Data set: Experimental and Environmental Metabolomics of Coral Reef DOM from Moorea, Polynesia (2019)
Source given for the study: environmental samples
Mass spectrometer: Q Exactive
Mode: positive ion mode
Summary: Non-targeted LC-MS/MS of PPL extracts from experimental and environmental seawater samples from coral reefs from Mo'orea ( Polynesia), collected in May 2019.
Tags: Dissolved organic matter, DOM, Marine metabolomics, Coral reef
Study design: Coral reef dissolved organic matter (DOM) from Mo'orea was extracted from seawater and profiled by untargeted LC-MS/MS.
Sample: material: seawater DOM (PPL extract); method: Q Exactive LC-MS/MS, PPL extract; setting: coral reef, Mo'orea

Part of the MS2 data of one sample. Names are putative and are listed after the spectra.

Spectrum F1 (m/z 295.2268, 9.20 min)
	79.054 58 (C6H7+)
	81.070 92 (C6H9+)
	91.054 43 (C7H7+)
	93.070 76 (C7H9+)
	95.086 71 (C7H11+)
	105.070 70 (C8H9+)
	107.086 127 (C8H11+)
	109.065 61 (C7H9O+)
	109.101 64 (C8H13+)
	119.086 69 (C9H11+)
	121.101 84 (C9H13+)
	125.096 58 (C8H13O+)
	131.086 79 (C10H11+)
	133.101 58 (C10H13+)
	147.117 53 (C11H15+)
	149.096 79 (C10H13O+)
	151.112 60 (C10H15O+)
	157.101 43 (C12H13+)
	165.127 48 (C11H17O+)
	175.112 51
	203.107 57
	217.123 44
	232.141 74
	235.132 48
	260.137 78
	277.216 220 (C18H29O2+)
	278.147 74
	295.226 999 (precursor)
Spectrum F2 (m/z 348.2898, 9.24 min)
	85.101 165 (C6H13+)
	88.076 62 (C4H10NO+)
	100.076 45 (C5H10NO+)
	118.086 73 (C5H12NO2+)
	127.148 10 (C9H19+)
	135.080 48 (C9H11O+)
	144.102 11 (C7H14NO2+)
	162.113 28
	171.117 6
	177.127 14 (C12H17O+)
	222.149 121 (C13H20NO2+)
	238.970 8
	261.221 35 (C18H29O+)
	330.303 8
	331.189 7
	348.289 999 (precursor)
Spectrum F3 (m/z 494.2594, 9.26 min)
	83.049 999 (C5H7O+)
	87.044 498 (C4H7O2+)
	93.070 34
	95.086 40
	101.060 561 (C5H9O2+)
	105.055 60 (C4H9O3+)
	107.086 42 (C8H11+)
	115.075 152 (C6H11O2+)
	119.070 235 (C5H11O3+)
	119.084 35
	155.070 771 (C8H11O3+)
	169.086 368 (C9H13O3+)
	173.081 212 (C8H13O4+)
	187.097 167 (C9H15O4+)
	191.091 60 (C8H15O5+)
	201.112 48 (C10H17O4+)
	205.107 137 (C9H17O5+)
	219.122 67 (C10H19O5+)
	241.104 37
	255.122 68
	259.118 94 (C12H19O6+)
	273.133 164 (C13H21O6+)
	287.149 34
	291.145 70 (C13H23O7+)
	305.160 131 (C14H25O7+)
	359.170 35
	391.194 45
	462.155 55
Spectrum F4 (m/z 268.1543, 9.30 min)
	83.086 22
	97.101 22
	105.033 13
	117.070 19
	124.076 25
	131.086 31
	145.065 12
	151.075 19
	152.079 12
	159.081 817 (C11H11O+)
	161.096 13
	163.076 17
	177.091 18
	187.075 999 (C12H11O2+)
	191.107 155 (C12H15O2+)
	194.154 52 (C12H20NO+)
	219.102 438 (C13H15O3+)
	236.136 26
	236.165 28
	237.112 37
	251.128 84 (C14H19O4+)
	254.146 16
Spectrum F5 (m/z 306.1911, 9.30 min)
	81.070 20
	83.086 10
	85.101 143 (C6H13+)
	87.080 41 (C5H11O+)
	88.076 13
	95.086 29
	97.065 48 (C6H9O+)
	109.101 24
	111.044 13
	115.075 15
	123.117 16
	129.091 999 (C7H13O2+)
	135.080 60 (C9H11O+)
	163.112 41 (C11H15O+)
	165.091 12
	177.127 28
	180.138 109 (C11H18NO+)
	219.174 57
	247.206 14
	261.221 123

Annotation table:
F1 (295.2268): The ion is C18H31O3+.
F2 (348.2898): The ion is C22H38NO2+.
F3 (494.2594): Ion C22H40NO11+, likely [M+NH4]+ of C22H36O11; structure open. Class: Carboxylic acids and derivatives.
F4 (268.1543): The ion is C14H22NO4+.
F5 (306.1911): Ion C14H28NO6+, likely [M+NH4]+ of C14H24O6; structure open.
